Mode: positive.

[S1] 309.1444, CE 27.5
{"moz": [56.0498, 70.0651, 84.0443, 91.0540, 103.0541, 107.0490, 119.0490, 120.0806, 131.0488, 144.0653, 147.0439, 166.0860, 186.0912, 309.1453], "i": [3, 4, 58, 5, 10, 4, 8, 100, 4, 7, 20, 21, 7, 4], "ion": ["C3H6N+", "C4H8N+", "C4H6NO+", "C7H7+", "C8H7+", "C7H7O+", "", "C8H10N+", "C9H7O+", "C6H10NO3+", "", "C9H12NO2+", "C12H12NO+", "C15H21N2O5+ (precursor)"]}
Result: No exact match. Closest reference: Glutamylphenylalanine, NC(CCC(=O)NC(Cc1ccccc1)C(=O)O)C(=O)O ([M+H]+ 295.1288), shifted by +14.0157 (+CH2). Likely C15H20N2O5, observed as [M+H]+. The scaffold is a hypothesis.

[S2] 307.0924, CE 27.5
{"moz": [85.0283, 99.0439, 103.0386, 127.0387, 130.0649, 132.0442, 146.0599, 157.0758, 158.0598, 173.0705, 175.0863, 201.0656, 261.0867, 289.0817], "i": [11, 7, 11, 9, 100, 32, 63, 72, 97, 5, 40, 5, 23, 8], "ion": ["C4H5O2+", "C5H7O2+", "C4H7O3+", "C6H7O3+", "C9H8N+", "C8H6NO+", "C9H8NO+", "C10H9N2+", "C10H8NO+", "C10H9N2O+", "C10H11N2O+", "C11H9N2O2+", "C13H13N2O4+", "C14H13N2O5+"]}
Result: C14H15N2O6+; most likely C14H14N2O6 as [M+H]+. No structure assigned. Confidence 0.95.

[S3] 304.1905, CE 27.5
{"moz": [69.0697, 81.0696, 93.0695, 107.0853, 110.0361, 111.0440, 113.0594, 125.0595, 137.0470, 152.0704, 242.2471], "i": [3, 3, 2, 2, 12, 9, 3, 23, 10, 100, 3], "ion": ["", "", "", "", "C6H6O2+•", "C6H7O2+", "", "C7H9O2+", "C7H7NO2+•", "C8H10NO2+", ""]}
Result: Composition C18H26NO3+; not identified further. Confidence 0.99.

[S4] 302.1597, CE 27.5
{"moz": [55.0546, 67.0543, 69.0699, 74.0235, 81.0697, 88.0391, 95.0853, 107.0854, 109.1011, 116.0341, 123.1166, 134.0445, 216.0857, 284.1489], "i": [11, 42, 27, 49, 87, 79, 9, 19, 91, 30, 48, 100, 10, 21], "ion": ["C4H7+", "C5H7+", "C5H9+", "C2H4NO2+", "C6H9+", "C3H6NO2+", "C7H11+", "C8H11+", "C8H13+", "C4H6NO3+", "C9H15+", "C4H8NO4+", "C9H14NO5+", "C14H22NO5+"]}
Result: C14H24NO6+; most likely C14H23NO6 as [M+H]+. No structure assigned. Confidence 0.95.

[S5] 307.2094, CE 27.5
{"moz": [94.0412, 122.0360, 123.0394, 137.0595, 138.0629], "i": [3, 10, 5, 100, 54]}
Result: Unassigned.

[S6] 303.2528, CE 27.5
{"moz": [55.0545, 57.0701, 67.0543, 69.0699, 71.0855, 81.0698, 83.0854, 85.1011, 95.0854, 104.9922, 109.1011, 123.1166, 211.2054, 285.2423], "i": [9, 100, 27, 19, 60, 24, 7, 24, 41, 8, 16, 7, 21, 36], "ion": ["C4H7+", "C4H9+", "C5H7+", "C5H9+", "C5H11+", "C6H9+", "C6H11+", "C6H13+", "C7H11+", "", "C8H13+", "C9H15+", "C14H27O+", "C17H33O3+"]}
Result: [M+H]+ of MG 14:0, C17H34O4; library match, given at the level the spectrum supports. The spectrum gives chain length, not branching or attachment site.

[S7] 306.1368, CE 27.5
{"moz": [79.0540, 85.0283, 91.0540, 93.0697, 103.0387, 105.0698, 107.0853, 121.1010, 127.0389, 130.0650, 137.0594, 149.0959, 158.0596, 167.1064], "i": [23, 12, 8, 20, 10, 19, 100, 21, 8, 7, 13, 46, 8, 35], "ion": ["C6H7+", "C4H5O2+", "C7H7+", "C7H9+", "C4H7O3+", "C8H9+", "C8H11+", "C9H13+", "C6H7O3+", "C9H8N+", "C8H9O2+", "C10H13O+", "C10H8NO+", "C10H15O2+"]}
Result: Composition C13H24NO5S+; not identified further. Confidence 0.97.

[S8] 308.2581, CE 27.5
{"moz": [55.0544, 67.0543, 69.0698, 71.0490, 72.0443, 81.0698, 93.0696, 95.0855, 109.0645, 137.0960, 238.2160, 263.2001, 291.2313, 308.2582], "i": [22, 17, 17, 20, 83, 31, 25, 28, 19, 25, 19, 18, 33, 100], "ion": ["C4H7+", "C5H7+", "C5H9+", "C4H7O+", "C3H6NO+", "C6H9+", "C7H9+", "C7H11+", "C7H9O+", "C9H13O+", "C15H28NO+", "C17H27O2+", "C19H31O2+", "C19H34NO2+ (precursor)"]}
Result: Composition C19H34NO2+; not identified further. Confidence 1.00.

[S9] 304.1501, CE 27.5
{"moz": [56.0497, 58.0653, 70.0651, 84.0442, 86.0599, 86.0962, 90.0548, 114.0548, 124.0755, 157.0972, 175.1071, 185.0916, 286.1397, 304.1494], "i": [10, 100, 14, 25, 15, 10, 24, 33, 8, 6, 21, 39, 15, 7], "ion": ["C3H6N+", "C3H8N+", "C4H8N+", "C4H6NO+", "C4H8NO+", "C5H12N+", "C3H8NO2+", "C5H8NO2+", "C7H10NO+", "C7H13N2O2+", "C7H15N2O3+", "C8H13N2O3+", "C12H20N3O5+", "C12H22N3O6+ (precursor)"]}
Result: C12H22N3O6+; most likely C12H21N3O6 as [M+H]+. No structure assigned. Confidence 0.98.

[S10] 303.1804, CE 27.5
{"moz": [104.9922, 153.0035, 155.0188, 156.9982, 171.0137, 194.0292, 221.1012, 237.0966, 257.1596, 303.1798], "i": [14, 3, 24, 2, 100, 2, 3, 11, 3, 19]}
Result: Not annotated.

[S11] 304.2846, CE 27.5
{"moz": [57.0701, 69.0333, 70.0651, 71.0855, 88.0756, 102.0912, 107.0856, 113.0596, 135.0805, 163.0749, 167.1069, 219.1738, 242.2474, 304.2845], "i": [21, 8, 45, 4, 49, 31, 19, 33, 20, 5, 4, 26, 74, 100], "ion": ["C4H9+", "C4H5O+", "", "C5H11+", "", "", "C8H11+", "C6H9O2+", "", "", "", "", "C15H32NO+", "C17H38NO3+ (precursor)"]}
Result: Composition C17H38NO3+; not identified further. Confidence 1.00.

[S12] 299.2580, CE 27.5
{"moz": [55.0546, 57.0701, 67.0543, 69.0699, 79.0541, 81.0698, 83.0854, 93.0697, 95.0854, 97.1010, 107.0853, 109.1011, 121.1010, 258.2416], "i": [89, 31, 58, 100, 26, 72, 52, 32, 62, 39, 20, 29, 19, 34], "ion": ["C4H7+", "C4H9+", "C5H7+", "C5H9+", "C6H7+", "C6H9+", "C6H11+", "C7H9+", "C7H11+", "C7H13+", "C8H11+", "C8H13+", "C9H13+", ""]}
Result: Composition C18H35O3+; not identified further. Confidence 1.00.

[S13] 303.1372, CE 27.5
{"moz": [55.0180, 55.0544, 81.0697, 100.0213, 100.1118, 116.0165, 140.1069, 158.0995, 167.1176, 168.0836, 170.0996, 239.1387, 285.1264, 303.1366], "i": [18, 13, 14, 18, 19, 18, 20, 13, 78, 14, 39, 100, 16, 14], "ion": ["C3H3O+", "C4H7+", "C6H9+", "C4H6NS+", "C6H14N+", "C4H6NOS+", "C8H14NO+", "C8H16NS+", "C9H15N2O+", "C9H14NS+", "C9H16NS+", "C12H19N2O3+", "C13H21N2O3S+", "C13H23N2O4S+ (precursor)"]}
Result: Best formula C13H22N2O4S as [M+H]+; not identified further.

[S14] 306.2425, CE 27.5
{"moz": [57.0701, 69.0698, 88.0755, 94.0409, 107.0490, 122.0359, 137.0595, 163.1112, 194.1172, 219.1737, 250.1797, 306.2422], "i": [16, 2, 3, 2, 17, 8, 100, 5, 32, 2, 17, 6], "ion": ["C4H9+", "", "", "", "C7H7O+", "", "C8H9O2+", "C11H15O+", "C11H16NO2+", "", "C15H24NO2+", "C19H32NO2+ (precursor)"]}
Result: The ion is best explained as C19H32NO2+.

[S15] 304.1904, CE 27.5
{"moz": [55.0545, 81.0697, 94.0411, 122.0360, 137.0595], "i": [2, 2, 3, 11, 100], "ion": ["", "", "", "C7H6O2+•", "C8H9O2+"]}
Result: Composition C18H26NO3+; not identified further. Confidence 1.00.

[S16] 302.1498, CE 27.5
{"moz": [70.0651, 114.0548, 116.0704, 117.0569, 125.0706, 130.0649, 132.0806, 142.0649, 144.0806, 159.0915, 160.0754, 170.0598, 285.1228, 302.1489], "i": [37, 19, 15, 4, 5, 19, 61, 9, 11, 100, 7, 23, 26, 6], "ion": ["", "", "", "", "", "", "C9H10N+", "", "C10H10N+", "C10H11N2+", "", "C11H8NO+", "C16H17N2O3+", "C16H20N3O3+ (precursor)"]}
Result: Level 3: C16H19N3O3 | [M+H]+ | trp-pro or isomer | NC(Cc1c[nH]c2ccccc12)C(=O)N1CCCC1C(=O)O.

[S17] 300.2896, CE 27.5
{"moz": [55.0545, 57.0701, 67.0540, 70.0651, 71.0854, 84.0806, 88.0754, 100.0757, 114.0911, 116.9854, 130.0859, 132.1016, 134.9959, 300.2892], "i": [2, 14, 2, 16, 6, 2, 5, 5, 20, 4, 4, 40, 2, 100], "ion": ["C4H7+", "C4H9+", "", "C4H8N+", "C5H11+", "C5H10N+", "C4H10NO+", "C5H10NO+", "C6H12NO+", "", "", "C6H14NO2+", "", "C18H38NO2+ (precursor)"]}
Result: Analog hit: Lauryldiethanolamine | CCCCCCCCCCCCN(CCO)CCO | [M+H]+ | delta +26.0157 | +C2H2. Ion C18H38NO2+, neutral C18H37NO2. The link is tentative.

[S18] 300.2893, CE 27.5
{"moz": [57.0701, 62.0601, 67.0542, 71.0854, 81.0697, 83.0853, 85.1011, 95.0852, 282.2794, 283.2624, 300.2889], "i": [23, 100, 3, 15, 6, 2, 4, 9, 2, 8, 15], "ion": ["C4H9+", "C2H8NO+", "C5H7+", "C5H11+", "C6H9+", "C6H11+", "C6H13+", "C7H11+", "C18H36NO+", "C18H35O2+", "C18H38NO2+ (precursor)"]}
Result: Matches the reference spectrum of Palmitoylethanolamide. Formula C18H37NO2, ion [M+H]+, structure C(CCCCCCCCC)CCCCCC(=O)NCCO. Lipid shorthand: NAE 16:0. The spectrum does not place double bonds or branches.

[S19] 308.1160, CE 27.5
{"moz": [55.0545, 58.9952, 76.0214, 83.0854, 100.0214, 102.0006, 128.0342, 144.0112, 148.0060, 159.0826, 162.0217, 174.0396, 190.0169, 208.0272], "i": [100, 17, 82, 63, 21, 21, 24, 40, 21, 44, 57, 60, 29, 21], "ion": ["C4H7+", "C2H3S+", "C2H6NS+", "C6H11+", "C4H6NS+", "C3H4NOS+", "C5H6NO3+", "C5H6NO2S+", "C4H6NO3S+", "C8H15OS+", "C5H8NO3S+", "C6H8NO5+", "C6H8NO4S+", "C6H10NO5S+"]}
Result: Ion formula probably C12H22NO6S+. Confidence 0.59.

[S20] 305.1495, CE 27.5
{"moz": [91.0540, 93.0697, 108.0805, 122.0598, 124.0754, 136.0755, 152.0704, 164.0703, 182.0809, 287.1391], "i": [4, 3, 2, 3, 10, 100, 11, 53, 6, 4], "ion": ["", "", "", "", "C7H10NO+", "C8H10NO+", "C8H10NO2+", "C9H10NO2+", "C9H12NO3+", ""]}
Result: Composition C16H21N2O4+; not identified further. Confidence 1.00.

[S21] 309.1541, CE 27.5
{"moz": [55.0546, 57.0338, 61.0285, 69.0335, 69.0699, 81.0334, 83.0854, 85.0283, 97.0282, 101.0959, 109.0282, 111.1166, 127.0388, 145.0496], "i": [18, 9, 14, 25, 23, 9, 24, 100, 22, 11, 9, 6, 14, 11], "ion": ["C4H7+", "C3H5O+", "C2H5O2+", "C4H5O+", "C5H9+", "C5H5O+", "C6H11+", "C4H5O2+", "C5H5O2+", "C6H13O+", "C6H5O2+", "C8H15+", "C6H7O3+", "C6H9O4+"]}
Result: C13H25O8+; most likely C13H24O8 as [M+H]+. No structure assigned. Likely class: Fatty Acyls. Confidence 0.98.

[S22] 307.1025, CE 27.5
{"moz": [53.0389, 57.0339, 69.0335, 70.0651, 71.0491, 81.0334, 85.0283, 97.0283, 99.0439, 103.0388, 109.0283, 127.0387, 145.0495, 204.1134], "i": [12, 9, 35, 14, 12, 37, 100, 29, 80, 100, 22, 83, 20, 11], "ion": ["C4H5+", "C3H5O+", "C4H5O+", "", "C4H7O+", "C5H5O+", "C4H5O2+", "C5H5O2+", "C5H7O2+", "C4H7O3+", "C6H5O2+", "C6H7O3+", "C6H9O4+", ""]}
Result: Precursor ion composition C12H19O9+; no structure assigned.

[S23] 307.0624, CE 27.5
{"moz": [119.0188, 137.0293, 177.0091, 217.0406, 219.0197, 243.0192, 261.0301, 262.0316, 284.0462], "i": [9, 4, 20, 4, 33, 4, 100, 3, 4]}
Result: Unknown.

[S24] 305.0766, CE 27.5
{"moz": [116.0492, 144.0442, 146.0599, 160.0754, 170.0595, 172.0389, 173.0705, 187.0862, 189.0650, 190.0495, 201.0658, 215.0809, 241.0605, 305.0761], "i": [100, 60, 7, 11, 22, 74, 9, 27, 10, 31, 7, 18, 9, 58], "ion": ["C8H6N+", "C9H6NO+", "C9H8NO+", "C10H10NO+", "C11H8NO+", "C10H6NO2+", "C10H9N2O+", "C11H11N2O+", "C10H9N2O2+", "C10H8NO3+", "C11H9N2O2+", "C12H11N2O2+", "C13H9N2O3+", "C14H13N2O6+ (precursor)"]}
Result: C14H13N2O6+; most likely C14H12N2O6 as [M+H]+. No structure assigned. Confidence 0.97.
Possible structures for C14H12N2O6 [M+H]+ (probability): 2-(2-oxo-1,2-dihydroquinoline-4-carboxamido)succinic acid, O=C(O)CC(NC(=O)c1cc(O)nc2ccccc12)C(=O)O: 30% | other: 70%

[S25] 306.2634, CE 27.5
{"moz": [56.0498, 57.0701, 58.0653, 72.0807, 74.0599, 86.0599, 88.0755, 104.0703, 132.1017, 137.0594, 162.1122, 214.2162, 258.2420, 306.2632], "i": [10, 9, 14, 5, 8, 8, 80, 7, 19, 6, 5, 61, 22, 100], "ion": ["C3H6N+", "C4H9+", "C3H8N+", "C4H10N+", "C3H8NO+", "C4H8NO+", "C4H10NO+", "C4H10NO2+", "C6H14NO2+", "", "C7H16NO3+", "C13H28NO+", "C15H32NO2+", "C16H36NO4+ (precursor)"]}
Result: Ion formula probably C16H36NO4+. Confidence 0.89.

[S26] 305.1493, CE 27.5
{"moz": [91.0540, 93.0697, 95.0489, 108.0806, 122.0598, 124.0755, 126.0548, 136.0755, 152.0704, 164.0703, 182.0808], "i": [4, 4, 2, 2, 2, 9, 2, 100, 11, 51, 6], "ion": ["", "", "", "", "", "C7H10NO+", "", "C8H10NO+", "C8H10NO2+", "C9H10NO2+", "C9H12NO3+"]}
Result: Composition C16H21N2O4+; not identified further. Confidence 1.00.

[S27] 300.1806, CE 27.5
{"moz": [91.0541, 95.0490, 105.0698, 111.0440, 119.0854, 123.0803, 131.0853, 135.0803, 147.0803, 159.0801, 161.0958, 175.0751, 247.1328, 265.1429], "i": [22, 32, 34, 20, 43, 19, 23, 36, 20, 22, 22, 28, 34, 100], "ion": ["C7H7+", "C6H7O+", "C8H9+", "C6H7O2+", "C9H11+", "C8H11O+", "C10H11+", "C9H11O+", "C10H11O+", "C11H11O+", "C11H13O+", "", "C15H19O3+", "C15H21O4+"]}
Result: C15H26NO5+; most likely C15H22O5 as [M+NH4]+. No structure assigned. Confidence 0.99.

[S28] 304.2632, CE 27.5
{"moz": [55.0544, 69.0698, 72.0443, 83.0854, 91.0539, 105.0699, 114.0909, 119.0853, 156.1380, 161.1324, 234.1847, 304.2629], "i": [2, 7, 100, 2, 7, 12, 5, 9, 2, 3, 7, 66], "ion": ["", "C5H9+", "C3H6NO+", "", "C7H7+", "C8H9+", "C6H12NO+", "C9H11+", "", "", "C15H24NO+", "C20H34NO+ (precursor)"]}
Result: C20H34NO+; most likely C20H33NO as [M+H]+. No structure assigned. Confidence 0.96.

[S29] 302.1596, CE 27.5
{"moz": [79.0540, 81.0697, 97.0646, 99.0439, 105.0698, 107.0490, 119.0854, 133.1010, 137.0961, 143.0854, 147.0802, 161.0958, 165.0906, 207.1013], "i": [35, 26, 13, 24, 26, 16, 33, 30, 14, 17, 26, 100, 18, 37], "ion": ["C6H7+", "C6H9+", "C6H9O+", "C5H7O2+", "C8H9+", "C7H7O+", "C9H11+", "C10H13+", "C9H13O+", "C11H11+", "C10H11O+", "C11H13O+", "C10H13O2+", "C12H15O3+"]}
Result: C14H24NO6+; most likely C14H20O6 as [M+NH4]+. No structure assigned. Confidence 0.99.

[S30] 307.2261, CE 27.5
{"moz": [55.0545, 67.0543, 79.0542, 81.0697, 93.0697, 95.0490, 95.0851, 105.0698, 109.0647, 137.0595, 138.0630, 165.1272, 289.2155, 307.2260], "i": [21, 20, 18, 24, 17, 29, 22, 19, 60, 52, 32, 100, 26, 49], "ion": ["C4H7+", "C5H7+", "C6H7+", "C6H9+", "C7H9+", "C6H7O+", "C7H11+", "C8H9+", "C7H9O+", "C8H9O2+", "", "C11H17O+", "C19H29O2+", "C19H31O3+ (precursor)"]}
Result: Composition C19H31O3+; not identified further. Confidence 1.00.
Possible structures for C19H30O3 [M+H]+ (probability): 9-(3-methyl-5-pentylfuran-2-yl)non-8-enoic acid, CCCCCc1cc(C)c(C=CCCCCCCC(=O)O)o1: 17% | other: 83%

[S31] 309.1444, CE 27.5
{"moz": [84.0443, 103.0540, 120.0806, 121.0646, 131.0490, 180.1016, 186.0910, 309.1440], "i": [29, 6, 100, 9, 2, 19, 5, 3], "ion": ["C4H6NO+", "C8H7+", "C8H10N+", "C8H9O+", "C9H7O+", "C10H14NO2+", "C12H12NO+", "C15H21N2O5+ (precursor)"]}
Result: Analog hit: Glutamylphenylalanine | NC(CCC(=O)NC(Cc1ccccc1)C(=O)O)C(=O)O | [M+H]+ | delta +14.0157 | +CH2. Formula C15H20N2O5, [M+H]+. Reads as one more CH2 (methylated form or homolog). The scaffold is a hypothesis.

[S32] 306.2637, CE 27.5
{"moz": [57.0701, 58.0653, 70.0651, 71.0855, 84.0805, 86.0963, 88.0755, 102.0911, 132.1017, 146.1172, 156.1742, 200.2005, 244.2267, 306.2632], "i": [12, 4, 43, 5, 5, 6, 18, 8, 14, 12, 5, 25, 65, 100], "ion": ["C4H9+", "C3H8N+", "C4H8N+", "C5H11+", "C5H10N+", "C5H12N+", "C4H10NO+", "C5H12NO+", "C6H14NO2+", "C7H16NO2+", "C10H22N+", "C12H26NO+", "C14H30NO2+", "C16H36NO4+ (precursor)"]}
Result: Composition C16H36NO4+; not identified further. Confidence 0.99.

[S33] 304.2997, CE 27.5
{"moz": [58.0653, 91.0540, 104.9922, 212.2368, 304.2993], "i": [30, 100, 5, 19, 40], "ion": ["C3H8N+", "C7H7+", "", "C14H30N+", "C21H38N+ (precursor)"]}
Result: Benzododecinium, CCCCCCCCCCCC[N+](C)(C)Cc1ccccc1 or a close isomer (C21H38N, [M]+). Likely class: Benzene and substituted derivatives. Confidence 0.97.
Possible structures for C21H38N [M]+ (probability): Benzododecinium, CCCCCCCCCCCC[N+](C)(C)Cc1ccccc1: 97% | other: 3%

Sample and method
Species named by the depositors: Glycine max
Instrument: Q Exactive
Data set: Reference metabolome of Glycine max, several tissues, redundant spectra removed
